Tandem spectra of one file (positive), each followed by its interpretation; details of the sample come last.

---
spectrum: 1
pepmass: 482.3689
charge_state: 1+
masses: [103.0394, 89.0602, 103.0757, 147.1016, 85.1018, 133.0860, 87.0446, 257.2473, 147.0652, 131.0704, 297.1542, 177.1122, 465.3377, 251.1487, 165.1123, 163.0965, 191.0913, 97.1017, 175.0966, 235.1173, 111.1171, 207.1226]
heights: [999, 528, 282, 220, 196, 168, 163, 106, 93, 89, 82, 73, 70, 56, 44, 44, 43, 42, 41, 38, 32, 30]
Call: Ion C24H52NO8+, likely [M+NH4]+ of C24H48O8; structure open. Likely class: Carboxylic acids and derivatives. Retention time: 10.8 min.
Chance of each structure for C24H48O8 [M+NH4]+: 3,6,9,12,15,18-Hexaoxatriacontanoic acid, CCCCCCCCCCCCOCCOCCOCCOCCOCCOCC(=O)O (51%); other (49%)

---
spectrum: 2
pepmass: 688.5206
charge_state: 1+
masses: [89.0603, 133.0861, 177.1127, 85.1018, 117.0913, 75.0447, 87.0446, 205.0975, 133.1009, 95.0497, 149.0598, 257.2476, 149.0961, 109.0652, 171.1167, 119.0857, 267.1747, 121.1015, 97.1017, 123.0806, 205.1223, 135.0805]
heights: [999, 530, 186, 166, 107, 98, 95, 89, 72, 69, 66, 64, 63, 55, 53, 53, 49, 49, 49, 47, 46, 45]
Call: Ion C34H74NO12+, likely [M+NH4]+ of C34H70O12; structure open. Likely class: Organooxygen compounds. Retention time: 10.8 min.
Chance of each structure for C34H70O12 [M+NH4]+: CCCCCCCCCCCCOCCOCCOCCOCCOCCOCCOCCOCCOCCOCCOCCO (50%); other (50%)

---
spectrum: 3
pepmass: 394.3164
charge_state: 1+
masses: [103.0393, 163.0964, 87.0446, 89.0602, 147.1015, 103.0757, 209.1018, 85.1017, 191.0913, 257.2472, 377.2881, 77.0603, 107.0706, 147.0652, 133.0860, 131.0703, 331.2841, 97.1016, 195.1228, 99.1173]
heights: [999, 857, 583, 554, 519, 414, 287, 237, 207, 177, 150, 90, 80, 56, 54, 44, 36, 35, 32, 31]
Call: Ion C20H44NO6+, likely [M+NH4]+ of C20H40O6; structure open. Retention time: 10.8 min.
Chance of each structure for C20H40O6 [M+NH4]+: 2-[2-[2-(2-dodecoxyethoxy)ethoxy]ethoxy]acetic acid, CCCCCCCCCCCCOCCOCCOCCOCC(=O)O (37%); other (63%)

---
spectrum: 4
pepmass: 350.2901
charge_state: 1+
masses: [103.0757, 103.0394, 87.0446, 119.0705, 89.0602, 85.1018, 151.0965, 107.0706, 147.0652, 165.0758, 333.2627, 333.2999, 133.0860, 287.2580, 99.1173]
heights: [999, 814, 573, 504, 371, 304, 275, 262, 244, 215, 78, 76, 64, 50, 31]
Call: Ion C18H40NO5+, likely [M+NH4]+ of C18H36O5; structure open. Retention time: 10.9 min.

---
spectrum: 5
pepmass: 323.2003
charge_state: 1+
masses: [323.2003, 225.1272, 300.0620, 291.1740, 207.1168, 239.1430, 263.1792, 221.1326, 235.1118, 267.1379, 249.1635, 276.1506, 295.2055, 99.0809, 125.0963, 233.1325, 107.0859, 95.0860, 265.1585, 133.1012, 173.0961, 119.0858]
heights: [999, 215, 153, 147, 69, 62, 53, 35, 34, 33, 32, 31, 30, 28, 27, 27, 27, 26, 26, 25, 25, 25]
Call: Ion formula C22H27O2+; adduct and structure open. Retention time: 10.9 min.

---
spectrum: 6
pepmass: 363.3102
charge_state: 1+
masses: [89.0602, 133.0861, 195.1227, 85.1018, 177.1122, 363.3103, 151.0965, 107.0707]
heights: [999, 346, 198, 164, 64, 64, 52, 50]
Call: Ion formula C20H43O5+; adduct and structure open. Likely class: Organooxygen compounds. Retention time: 10.9 min.

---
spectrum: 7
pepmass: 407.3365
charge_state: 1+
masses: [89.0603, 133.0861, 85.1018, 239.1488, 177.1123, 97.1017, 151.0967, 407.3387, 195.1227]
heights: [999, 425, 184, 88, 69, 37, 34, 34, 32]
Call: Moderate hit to Laureth-5, CCCCCCCCCCCCOCCOCCOCCOCCOCCO; C22H46O6 as [M+H]+. The formula is firmer than the structure. Chain isomers are possible. Retention time: 10.9 min.

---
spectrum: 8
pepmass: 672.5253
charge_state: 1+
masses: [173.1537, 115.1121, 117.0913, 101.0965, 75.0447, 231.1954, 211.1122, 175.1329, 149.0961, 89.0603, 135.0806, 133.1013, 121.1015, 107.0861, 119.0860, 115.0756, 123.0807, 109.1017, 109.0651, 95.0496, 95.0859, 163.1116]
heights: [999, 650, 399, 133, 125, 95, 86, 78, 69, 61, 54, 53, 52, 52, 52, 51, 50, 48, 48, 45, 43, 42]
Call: Ion C34H74NO11+, likely [M+NH4]+ of C34H70O11; structure open. Likely class: Organooxygen compounds. Retention time: 11.0 min.
Chance of each structure for C34H70O11 [M+NH4]+: CCCCOC(C)COC(C)COC(C)COC(C)COC(C)COC(C)COC(C)COC(C)COC(C)COC(C)CO (15%); CCCCOCC(C)OCC(C)OCC(C)OCC(C)OCC(C)OCC(C)OCC(C)OCC(C)OCC(C)OCC(C)O (in silico) (12%); other (73%)

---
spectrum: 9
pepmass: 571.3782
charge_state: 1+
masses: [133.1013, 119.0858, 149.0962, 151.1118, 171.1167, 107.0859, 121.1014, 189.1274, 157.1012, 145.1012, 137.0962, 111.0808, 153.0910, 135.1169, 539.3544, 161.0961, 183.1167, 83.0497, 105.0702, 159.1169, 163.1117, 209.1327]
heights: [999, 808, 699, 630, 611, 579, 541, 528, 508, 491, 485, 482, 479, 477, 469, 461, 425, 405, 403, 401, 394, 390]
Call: Ion formula C38H51O4+; adduct and structure open. Likely class: Prenol lipids. Retention time: 11.0 min.

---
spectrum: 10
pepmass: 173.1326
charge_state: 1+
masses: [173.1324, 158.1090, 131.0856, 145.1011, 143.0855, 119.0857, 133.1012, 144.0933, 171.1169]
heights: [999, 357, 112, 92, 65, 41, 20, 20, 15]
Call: Ion formula C13H17+; adduct and structure open. Possibly formed in the source. Retention time: 11.0 min.

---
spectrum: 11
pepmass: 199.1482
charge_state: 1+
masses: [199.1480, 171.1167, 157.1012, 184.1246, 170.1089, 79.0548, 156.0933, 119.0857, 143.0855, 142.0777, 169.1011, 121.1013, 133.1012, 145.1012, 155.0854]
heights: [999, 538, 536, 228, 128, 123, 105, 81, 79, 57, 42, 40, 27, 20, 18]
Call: Ion formula C15H19+; adduct and structure open. Retention time: 11.0 min.

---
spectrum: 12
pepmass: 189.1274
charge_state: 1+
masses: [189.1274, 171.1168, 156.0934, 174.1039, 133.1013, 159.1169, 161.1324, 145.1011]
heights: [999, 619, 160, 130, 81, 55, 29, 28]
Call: Ion formula C13H17O+; adduct and structure open. Retention time: 11.0 min.

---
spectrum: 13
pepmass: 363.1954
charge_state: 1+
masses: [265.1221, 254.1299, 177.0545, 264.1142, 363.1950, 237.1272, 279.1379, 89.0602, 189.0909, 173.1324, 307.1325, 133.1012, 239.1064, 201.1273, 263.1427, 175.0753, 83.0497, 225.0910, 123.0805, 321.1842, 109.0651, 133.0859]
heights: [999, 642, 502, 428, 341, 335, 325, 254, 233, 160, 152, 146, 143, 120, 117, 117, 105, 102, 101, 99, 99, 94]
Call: Ion formula C24H27O3+; adduct and structure open. Retention time: 11.0 min.

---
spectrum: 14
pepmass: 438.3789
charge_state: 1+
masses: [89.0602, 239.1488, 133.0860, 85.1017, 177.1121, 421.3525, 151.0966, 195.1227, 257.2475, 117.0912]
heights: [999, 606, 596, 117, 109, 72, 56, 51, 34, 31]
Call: Ion C23H52NO6+, likely [M+NH4]+ of C23H48O6; structure open. Likely class: Organooxygen compounds. Retention time: 11.1 min.
Chance of each structure for C23H48O6 [M+NH4]+: 2-[2-[2-[2-(2-tridecoxyethoxy)ethoxy]ethoxy]ethoxy]ethanol, CCCCCCCCCCCCCOCCOCCOCCOCCOCCO (30%); other (70%)

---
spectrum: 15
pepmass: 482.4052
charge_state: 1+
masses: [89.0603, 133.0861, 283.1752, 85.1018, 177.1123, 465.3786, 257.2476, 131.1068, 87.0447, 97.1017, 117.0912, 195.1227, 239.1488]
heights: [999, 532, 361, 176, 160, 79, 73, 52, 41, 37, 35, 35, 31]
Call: Ion C25H56NO7+, likely [M+NH4]+ of C25H52O7; structure open. Likely class: Organooxygen compounds. Retention time: 11.1 min.
Chance of each structure for C25H52O7 [M+NH4]+: CCCCCCCCCCCCCOCCOCCOCCOCCOCCOCCO (30%); CC(C)CCCCCCCCCCOCCOCCOCCOCCOCCOCCO (9%); other (61%)

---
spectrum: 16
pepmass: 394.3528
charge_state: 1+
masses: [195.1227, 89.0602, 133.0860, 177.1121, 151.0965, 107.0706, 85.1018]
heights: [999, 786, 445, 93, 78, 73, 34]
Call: Ion C21H48NO5+, likely [M+NH4]+ of C21H44O5; structure open. Likely class: Organooxygen compounds. Retention time: 11.1 min.
Chance of each structure for C21H44O5 [M+NH4]+: 2-[2-[2-(2-tridecoxyethoxy)ethoxy]ethoxy]ethanol, CCCCCCCCCCCCCOCCOCCOCCOCCO (13%); 2-[2-[2-(2-tridecan-7-yloxyethoxy)ethoxy]ethoxy]ethanol, CCCCCCC(CCCCCC)OCCOCCOCCOCCO (6%); CCCCCCCCCCCC(C)OCCOCCOCCOCCO (in silico) (4%); other (77%)

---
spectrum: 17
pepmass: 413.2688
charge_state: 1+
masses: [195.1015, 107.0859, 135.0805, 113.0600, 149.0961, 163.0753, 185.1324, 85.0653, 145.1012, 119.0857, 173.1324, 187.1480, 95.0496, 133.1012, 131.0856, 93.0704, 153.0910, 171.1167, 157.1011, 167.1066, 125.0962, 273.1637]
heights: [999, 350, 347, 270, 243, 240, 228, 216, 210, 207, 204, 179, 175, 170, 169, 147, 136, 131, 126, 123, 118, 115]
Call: Ion formula C26H37O4+; adduct and structure open. Retention time: 11.1 min.

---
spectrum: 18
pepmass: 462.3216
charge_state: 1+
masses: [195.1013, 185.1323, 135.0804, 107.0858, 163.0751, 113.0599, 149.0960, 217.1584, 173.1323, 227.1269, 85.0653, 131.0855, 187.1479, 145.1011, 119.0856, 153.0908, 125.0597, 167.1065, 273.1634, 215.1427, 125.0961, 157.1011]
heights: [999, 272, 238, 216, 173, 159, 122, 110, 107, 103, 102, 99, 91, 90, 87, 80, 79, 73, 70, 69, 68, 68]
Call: Ion formula C27H44NO5+; adduct and structure open. Retention time: 11.1 min.

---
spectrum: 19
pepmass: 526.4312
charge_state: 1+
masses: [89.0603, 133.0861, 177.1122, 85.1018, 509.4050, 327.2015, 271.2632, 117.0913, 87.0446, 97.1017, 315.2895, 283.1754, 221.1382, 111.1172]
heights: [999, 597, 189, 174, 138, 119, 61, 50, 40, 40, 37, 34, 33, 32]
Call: Ion C27H60NO8+, likely [M+NH4]+ of C27H56O8; structure open. Likely class: Organooxygen compounds. Retention time: 11.1 min.
Chance of each structure for C27H56O8 [M+NH4]+: CCCCCCCCCCCCCOCCOCCOCCOCCOCCOCCOCCO (19%); CCCCCCCCCCCC(C)OCCOCCOCCOCCOCCOCCOCCO (in silico) (10%); other (71%)

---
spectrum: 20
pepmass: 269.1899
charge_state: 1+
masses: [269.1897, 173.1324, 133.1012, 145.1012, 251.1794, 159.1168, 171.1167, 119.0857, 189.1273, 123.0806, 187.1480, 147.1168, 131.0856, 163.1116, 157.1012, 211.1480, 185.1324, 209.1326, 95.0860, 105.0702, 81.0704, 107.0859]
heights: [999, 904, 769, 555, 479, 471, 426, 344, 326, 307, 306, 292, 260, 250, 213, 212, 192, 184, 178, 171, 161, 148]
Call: Ion formula C19H25O+; adduct and structure open. Retention time: 11.1 min.

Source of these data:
Species named by the depositors: Bacillariophyta
Acquired on: Q Exactive
Preparation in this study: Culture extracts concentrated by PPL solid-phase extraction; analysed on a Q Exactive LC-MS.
Extract: PPL solid-phase extraction
Title: Non-targeted metabolomics of diatom culture extracts
MassIVE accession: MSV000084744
